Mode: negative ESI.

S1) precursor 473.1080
225.0555, 19 <C14H9O3->; 240.0426, 7;
241.0503, 4 <C14H9O4->; 269.0452, 100 <C15H9O5->;
270.0486, 5; 473.1083, 56 <C23H21O11- (precursor)>
Assignment: Ion C23H21O11-, likely [M-H]- of C23H22O11; structure open. Likely class: Flavonoids. Collision energy 27.5.

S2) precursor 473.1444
59.0138, 2; 225.0555, 12 <C14H9O3->;
226.0625, 2; 254.0583, 100 <C15H10O4-•>;
255.0624, 7; 268.0739, 12 <C16H12O4-•>;
269.0817, 85 <C16H13O4->; 270.0845, 4;
413.1238, 10 <C22H21O8- (loss of C2H4O2)>; 473.1452, 50 <C24H25O10- (precursor)>
Assignment: Ion C24H25O10-, likely [M-H]- of C24H26O10; structure open. Likely class: Isoflavonoids. Collision energy 27.5.

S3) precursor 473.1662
59.0137, 11 <C2H3O2->; 61.9883, 5;
165.0193, 10 <C8H5O4->; 195.0295, 9 <C9H7O5->;
207.0661, 13 <C11H11O4->; 221.0451, 9 <C11H9O5->;
235.0609, 20 <C12H11O5->; 237.0403, 6 <C11H9O6->;
249.0764, 5 <C13H13O5->; 250.0846, 9 <C13H14O5-•>;
251.0918, 6; 251.1649, 17 <C15H23O3->;
278.0795, 6; 279.0870, 8 <C14H15O6- (loss of C7H14O6)>;
310.1055, 64 <C15H18O7-•>; 311.1131, 32 <C15H19O7- (loss of C6H10O5)>;
441.1403, 15 <C20H25O11- (loss of CH4O)>; 473.1659, 100 <C21H29O12- (precursor)>
Assignment: Ion C21H29O12-, likely [M-H]- of C21H30O12; structure open. Collision energy 27.5.

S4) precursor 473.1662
59.0138, 7 <C2H3O2->; 167.0345, 4 <C8H7O4->;
182.0220, 5; 183.0303, 4 <C8H7O5->;
193.0507, 4 <C10H9O4->; 195.0299, 11 <C9H7O5->;
207.0306, 4 <C10H7O5->; 207.0662, 9 <C11H11O4->;
221.0454, 5 <C11H9O5->; 235.0611, 27 <C12H11O5->;
250.0849, 5; 252.0635, 7 <C12H12O6-•>;
278.0798, 5; 279.0876, 8 <C14H15O6- (loss of C7H14O6)>;
295.0818, 4 <C14H15O7- (loss of C7H14O5)>; 310.1056, 60 <C15H18O7-•>;
311.1131, 31 <C15H19O7- (loss of C6H10O5)>; 473.1660, 100 <C21H29O12- (precursor)>
Assignment: Ion C21H29O12-, likely [M-H]- of C21H30O12; structure open. Collision energy 27.5.

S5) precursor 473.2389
59.0138, 100 <C2H3O2->; 61.9883, 7;
71.0138, 7 <C3H3O2->; 83.0502, 2;
85.0293, 3; 89.0243, 9 <C3H5O3->;
99.0451, 36 <C5H7O2->; 101.0242, 4;
113.0244, 6 <C5H5O3->; 119.0347, 3;
123.0450, 3; 134.0472, 3;
151.1127, 14 <C10H15O->; 161.0448, 3;
207.1746, 3; 251.1652, 26 <C15H23O3->;
254.0585, 8; 269.0816, 7
Assignment: Tentative composition C23H37O10-. Collision energy 27.5.

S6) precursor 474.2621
78.9590, 35 <O3P->; 140.0120, 7 <C2H7NO4P->;
152.9955, 4 <C3H6O5P->; 196.0378, 13 <C5H11NO5P->;
214.0489, 2; 277.2169, 100 <C18H29O2- (loss of C5H12NO5P)>;
278.2200, 6; 474.2622, 46 <C23H41NO7P- (precursor)>
Assignment: Fragments are those of a lysophosphatidylethanolamine. Mass fits LPE 18:3, C23H42NO7P, as [M-H]-. Collision energy 27.5.

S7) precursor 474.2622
78.9590, 7 <O3P->; 140.0118, 3;
214.0486, 4; 277.2169, 100 <C18H29O2- (loss of C5H12NO5P)>;
278.2206, 6; 474.2621, 13 <C23H41NO7P- (precursor)>
Assignment: Level 3: LPE 18:3 | C23H42NO7P | [M-H]-. Collision energy 27.5.

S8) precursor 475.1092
71.0137, 15 <C3H3O2->; 72.9931, 3;
115.0037, 43 <C4H3O4->; 133.0143, 100 <C4H5O5->;
133.0505, 8 <C5H9O4->
Assignment: Tentative composition C19H23O14-. Collision energy 27.5.

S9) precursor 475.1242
59.0138, 2; 81.0346, 5 <C5H5O->;
83.0138, 3; 123.0452, 29 <C7H7O2->;
125.0245, 4 <C6H5O3->; 145.0294, 4 <C9H5O2->;
151.0036, 2; 167.0348, 100 <C8H7O4->;
168.0382, 2; 307.0830, 2
Assignment: Ion C23H23O11-, likely [M-H]- of C23H24O11; structure open. Likely class: Organooxygen compounds. Collision energy 27.5.

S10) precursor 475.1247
59.0137, 2; 61.9883, 4;
81.0346, 5 <C5H5O->; 83.0137, 3;
123.0452, 28 <C7H7O2->; 125.0245, 6 <C6H5O3->;
145.0297, 2; 167.0349, 100 <C8H7O4->;
168.0383, 2; 182.0221, 7;
183.0297, 6 <C8H7O5->; 345.0821, 6 <C14H17O10- (loss of C9H6O)>;
475.1267, 6 <C23H23O11- (precursor)>
Assignment: Ion C23H23O11-, likely [M-H]- of C23H24O11; structure open. Likely class: Organooxygen compounds. Collision energy 27.5.

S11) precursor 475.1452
81.0345, 4; 83.0137, 2;
123.0452, 25 <C7H7O2->; 125.0244, 5 <C6H5O3->;
167.0349, 100 <C8H7O4->; 168.0383, 3;
475.1455, 16 <C20H27O13- (precursor)>
Assignment: Ion formula C20H27O13-; adduct and structure open. Likely class: Organooxygen compounds. Collision energy 27.5.

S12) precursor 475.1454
81.0345, 5 <C5H5O->; 83.0138, 2;
123.0452, 29 <C7H7O2->; 125.0245, 5 <C6H5O3->;
167.0348, 100 <C8H7O4->; 168.0384, 3;
475.1453, 15 <C20H27O13- (precursor)>
Assignment: Ion formula C20H27O13-; adduct and structure open. Likely class: Organooxygen compounds. Collision energy 27.5.

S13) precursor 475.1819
59.0137, 4; 60.9930, 14 <CHO3->;
88.9880, 100 <C2HO4->; 89.0244, 9 <C3H5O3->
Assignment: The ion is best explained as C21H31O12-. Collision energy 27.5.

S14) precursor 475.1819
153.0194, 16 <C7H5O4->; 181.0143, 11 <C8H5O5->;
182.0221, 7; 183.0299, 9 <C8H7O5->;
205.0504, 8 <C11H9O4->; 207.0303, 7 <C10H7O5->;
209.0453, 9 <C10H9O5->; 233.0453, 19 <C12H9O5->;
235.0975, 30 <C13H15O4->; 262.0846, 46 <C14H14O5-•>;
263.0920, 32 <C14H15O5->; 279.0873, 46 <C14H15O6- (loss of C7H16O6)>;
294.1109, 17 <C15H18O6-•>; 327.0720, 20 <C14H15O9- (loss of C7H16O3)>;
425.1450, 40 <C20H25O10- (loss of CH6O2)>; 457.1714, 100 <C21H29O11- (loss of H2O)>;
458.1742, 7; 475.1824, 18 <C21H31O12- (precursor)>
Assignment: Ion C21H31O12-, likely [M-H]- of C21H32O12; structure open. Collision energy 27.5.

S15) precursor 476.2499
59.0138, 4 <C2H3O2->; 61.9882, 12;
71.0139, 4; 85.0294, 21 <C4H5O2->;
87.0087, 22 <C3H3O3->; 115.0035, 20 <C4H3O4->;
129.0189, 4; 154.9765, 3;
157.0139, 25 <C6H5O5->; 175.0250, 9 <C6H7O6->;
255.2327, 54 <C16H31O2->; 413.2544, 100;
414.2566, 9; 420.9954, 4
Assignment: The ion is best explained as C22H38NO10-. Collision energy 27.5.

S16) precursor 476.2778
78.9590, 33 <O3P->; 140.0117, 6 <C2H7NO4P->;
152.9959, 4 <C3H6O5P->; 171.0061, 3;
196.0379, 10 <C5H11NO5P->; 214.0488, 3;
279.2326, 100 <C18H31O2- (loss of C5H12NO5P)>; 280.2360, 6;
476.2779, 45 <C23H43NO7P- (precursor)>
Assignment: [M-H]- of LPE 18:2, C23H44NO7P (rule-based lipid annotation). Collision energy 27.5.

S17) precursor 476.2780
78.9590, 5 <O3P->; 214.0485, 3;
279.2326, 100 <C18H31O2- (loss of C5H12NO5P)>; 280.2359, 6;
476.2777, 11 <C23H43NO7P- (precursor)>
Assignment: [M-H]- of LPE 18:2, C23H44NO7P (rule-based lipid annotation). Collision energy 27.5.

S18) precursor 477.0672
65.0032, 5 <C4HO->; 71.0138, 3 <C3H3O2->;
83.0138, 4 <C4H3O2->; 107.0139, 12;
109.0295, 7 <C6H5O2->; 121.0295, 9 <C7H5O2->;
151.0036, 38; 163.0036, 6;
178.9985, 14; 211.0399, 3 <C13H7O3->;
227.0351, 3 <C13H7O4->; 245.0455, 5 <C13H9O5->;
255.0297, 6; 273.0405, 3 <C14H9O6->;
283.0239, 3; 301.0350, 100 <C15H9O7- (loss of C6H8O6)>;
302.0383, 7; 477.0628, 15 <C21H17O13- (precursor)>
Assignment: Level 2: Quercetin-3-O-glucuronide | C21H18O13 | [M-H]- | O=C(O)C1OC(Oc2c(-c3ccc(O)c(O)c3)oc3cc(O)cc(O)c3c2=O)C(O)C(O)C1O Stereochemistry is not determined. Belongs to Phenylpropanoids and polyketides > Flavonoids. Collision energy 27.5.

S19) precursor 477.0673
59.0138, 12 <C2H3O2->; 71.0138, 5 <C3H3O2->;
85.0295, 6 <C4H5O2->; 109.0295, 26 <C6H5O2->;
113.0245, 5 <C5H5O3->; 125.0245, 12 <C6H5O3->;
145.0295, 6 <C9H5O2->; 151.0037, 21;
153.0193, 45 <C7H5O4->; 161.0242, 10 <C9H5O3->;
169.0141, 25 <C7H5O5->; 182.0219, 11 <C8H6O5-•>;
183.0294, 8 <C8H7O5->; 224.0322, 7;
255.0292, 6; 301.0350, 100 <C15H9O7- (loss of C6H8O6)>;
302.0382, 5; 315.0725, 5
Assignment: Quercetin-3-O-glucuronide, O=C(O)C1OC(Oc2c(-c3ccc(O)c(O)c3)oc3cc(O)cc(O)c3c2=O)C(O)C(O)C1O or a close isomer (C21H18O13, [M-H]-). Likely class: Flavonoids. Collision energy 27.5.
Ranked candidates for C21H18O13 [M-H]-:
Quercetin-3-O-glucuronide, O=C(O)C1OC(Oc2c(-c3ccc(O)c(O)c3)oc3cc(O)cc(O)c3c2=O)C(O)C(O)C1O 0.46
Quercetin 7-glucuronide, O=C(O)C1OC(Oc2cc(O)c3c(=O)c(O)c(-c4ccc(O)c(O)c4)oc3c2)C(O)C(O)C1O 0.07
not listed 0.47

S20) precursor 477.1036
63.0240, 6 <C5H3->; 65.0032, 9 <C4HO->;
83.0138, 8 <C4H3O2->; 107.0138, 21;
109.0295, 4 <C6H5O2->; 117.0349, 7;
121.0295, 5 <C7H5O2->; 125.0245, 15 <C6H5O3->;
145.0294, 21 <C9H5O2->; 151.0036, 100;
168.0061, 6; 169.0141, 38 <C7H5O5->;
178.9986, 11; 255.0294, 4;
295.0455, 5; 301.0350, 75 <C15H9O7- (loss of C7H12O5)>;
331.0668, 8; 477.1060, 87 <C22H21O12- (precursor)>
Assignment: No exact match. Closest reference: Quercimeritrin, O=c1c(O)c(-c2ccc(O)c(O)c2)oc2cc(OC3OC(CO)C(O)C(O)C3O)cc(O)c12 ([M-H]- 463.0882), shifted by +14.0157 (+CH2). So [M-H]- of C22H22O12. The scaffold is a hypothesis. Collision energy 27.5.

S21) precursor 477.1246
88.9881, 5 <C2HO4->; 107.0137, 5;
109.0294, 13 <C6H5O2->; 119.0501, 12 <C8H7O->;
125.0244, 36 <C6H5O3->; 137.0242, 6 <C7H5O3->;
145.0296, 5 <C9H5O2->; 151.0035, 11;
153.0193, 25 <C7H5O4->; 163.0400, 13 <C9H7O3->;
165.0195, 7 <C8H5O4->; 169.0141, 63 <C7H5O5->;
181.0143, 6 <C8H5O5->; 182.0220, 92 <C8H6O5-•>;
183.0297, 75 <C8H7O5->; 313.0565, 16 <C13H13O9- (loss of C6H12O5)>;
331.0681, 5 <C13H15O10- (loss of C6H10O4)>; 477.1236, 100 <C19H25O14- (precursor)>
Assignment: Ion formula C19H25O14-; adduct and structure open. Collision energy 27.5.

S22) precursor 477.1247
59.0137, 8 <C2H3O2->; 109.0294, 21 <C6H5O2->;
119.0500, 7 <C8H7O->; 125.0244, 20 <C6H5O3->;
145.0293, 7 <C9H5O2->; 151.0036, 14;
153.0192, 32 <C7H5O4->; 161.0243, 7 <C9H5O3->;
169.0141, 41 <C7H5O5->; 182.0217, 13 <C8H6O5-•>;
183.0298, 20 <C8H7O5->; 209.0091, 16 <C9H5O6->;
224.0323, 97 <C10H8O6-•>; 225.0399, 21;
301.0352, 38; 331.0672, 10 <C13H15O10- (loss of C6H10O4)>;
387.0929, 41 <C16H19O11- (loss of C3H6O3)>; 477.1248, 100 <C19H25O14- (precursor)>
Assignment: Ion C19H25O14-, likely [M-H]- of C19H26O14; structure open. Collision energy 27.5.
Ranked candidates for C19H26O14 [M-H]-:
CC(=O)c1c(O)c(OC2OC(CO)C(O)C(O)C2O)c(O)c(C2OCC(O)C(O)C2O)c1O 0.07
CC1OC(OC2C(Oc3cc(O)c(C(=O)O)c(O)c3)OC(CO)C(O)C2O)C(O)C(O)C1O 0.04
not listed 0.89

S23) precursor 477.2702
59.0138, 100 <C2H3O2->; 71.0138, 27 <C3H3O2->;
73.0294, 6 <C3H5O2->; 83.0138, 6 <C4H3O2->;
85.0295, 9 <C4H5O2->; 89.0244, 18 <C3H5O3->;
99.0087, 3 <C4H3O3->; 101.0244, 22 <C4H5O3->;
113.0245, 11 <C5H5O3->; 119.0350, 9;
143.0347, 4 <C6H7O4->; 151.0038, 6;
161.0455, 21 <C6H9O5->; 179.0561, 9;
255.1960, 3 <C15H27O3->; 301.0350, 19;
417.2490, 52 <C21H37O8- (loss of C2H4O2)>; 418.2522, 4
Assignment: Level 3: related to the [M+CH3COO]- ion of a known compound, CC(O)C=CC1C(C)C(OC2OC(CO)C(O)C(O)C2O)C(O)CC1(C)C, with +C2H4 (+28.0313 Da). Ion C23H41O10-, neutral C21H38O8. The scaffold is a hypothesis. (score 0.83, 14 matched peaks). Collision energy 27.5.

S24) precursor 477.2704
59.0138, 100 <C2H3O2->; 61.9883, 28;
71.0138, 42 <C3H3O2->; 73.0294, 8 <C3H5O2->;
85.0295, 14 <C4H5O2->; 88.9880, 21 <C2HO4->;
89.0244, 22 <C3H5O3->; 101.0245, 32 <C4H5O3->;
113.0245, 17 <C5H5O3->; 119.0352, 9 <C4H7O4->;
151.0037, 21; 161.0457, 23 <C6H9O5->;
175.0245, 7 <C6H7O6->; 178.9984, 10;
179.0557, 8 <C6H11O6->; 301.0352, 69;
331.2485, 16 <C18H35O5- (loss of C5H6O5)>; 417.2491, 73 <C21H37O8- (loss of C2H4O2)>
Assignment: Ion formula C23H41O10-; adduct and structure open. Likely class: Prenol lipids. Collision energy 27.5.

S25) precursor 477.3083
59.0137, 6 <C2H3O2->; 61.9883, 4;
71.0138, 6 <C3H3O2->; 73.0294, 2 <C3H5O2->;
83.0138, 2 <C4H3O2->; 85.0295, 4 <C4H5O2->;
101.0244, 4 <C4H5O3->; 109.0295, 1;
113.0244, 2 <C5H5O3->; 121.0294, 2 <C7H5O2->;
151.0035, 6; 178.9987, 3;
301.0353, 20; 315.2538, 31 <C18H35O4- (loss of C6H10O5)>;
316.2570, 3; 459.1786, 2;
459.2953, 2 <C24H43O8- (loss of H2O)>; 477.3066, 100 <C24H45O9- (precursor)>
Assignment: Ion formula C24H45O9-; adduct and structure open. Likely class: Fatty Acyls. Collision energy 27.5.

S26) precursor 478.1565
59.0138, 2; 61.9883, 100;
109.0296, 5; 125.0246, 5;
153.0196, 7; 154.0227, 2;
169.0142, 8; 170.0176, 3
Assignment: No annotation. Collision energy 27.5.

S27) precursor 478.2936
78.9590, 5 <O3P->; 214.0485, 2;
281.2483, 100 <C18H33O2- (loss of C5H12NO5P)>; 282.2518, 6;
478.2935, 12 <C23H45NO7P- (precursor)>
Assignment: lysophosphatidylethanolamine; LPE 18:1; C23H46NO7P; [M-H]-. Collision energy 27.5.

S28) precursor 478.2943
61.9882, 2; 78.9590, 35 <O3P->;
140.0119, 5 <C2H7NO4P->; 152.9957, 5 <C3H6O5P->;
171.0061, 3; 196.0380, 9 <C5H11NO5P->;
214.0483, 2; 281.2484, 100 <C18H33O2- (loss of C5H12NO5P)>;
282.2521, 6; 478.2935, 42 <C23H45NO7P- (precursor)>
Assignment: Level 3: LPE 18:1 | C23H46NO7P | [M-H]-. Collision energy 27.5.

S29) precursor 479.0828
69.9374, 2; 124.0165, 2;
125.0243, 5 <C6H5O3->; 151.0037, 7;
164.0116, 2; 169.0145, 3 <C7H5O5->;
178.9986, 7; 214.0268, 6;
242.0218, 6; 243.0293, 4;
259.0242, 5 <C13H7O6->; 270.0168, 7;
271.0245, 38; 287.0195, 21;
288.0259, 3; 316.0221, 100 <C15H8O8-•>;
317.0289, 21; 479.0822, 77 <C21H19O13- (precursor)>
Assignment: Putatively Myricetin-3-O-galactoside (C21H20O13, [M-H]-): c1(-c2oc3cc(O)cc(O)c3c(=O)c2OC2OC(CO)C(O)C(O)C2O)cc(O)c(O)c(O)c1 No standard was run, so an isomer is possible. Compound class: Phenylpropanoids and polyketides / Flavonoids. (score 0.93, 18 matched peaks). Collision energy 27.5.

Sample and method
Source given for the study: Pleuropterus multiflorus
Acquired on: Q Exactive
Title: Reference metabolome of Pleuropterus multiflorus, several tissues, redundant spectra removed
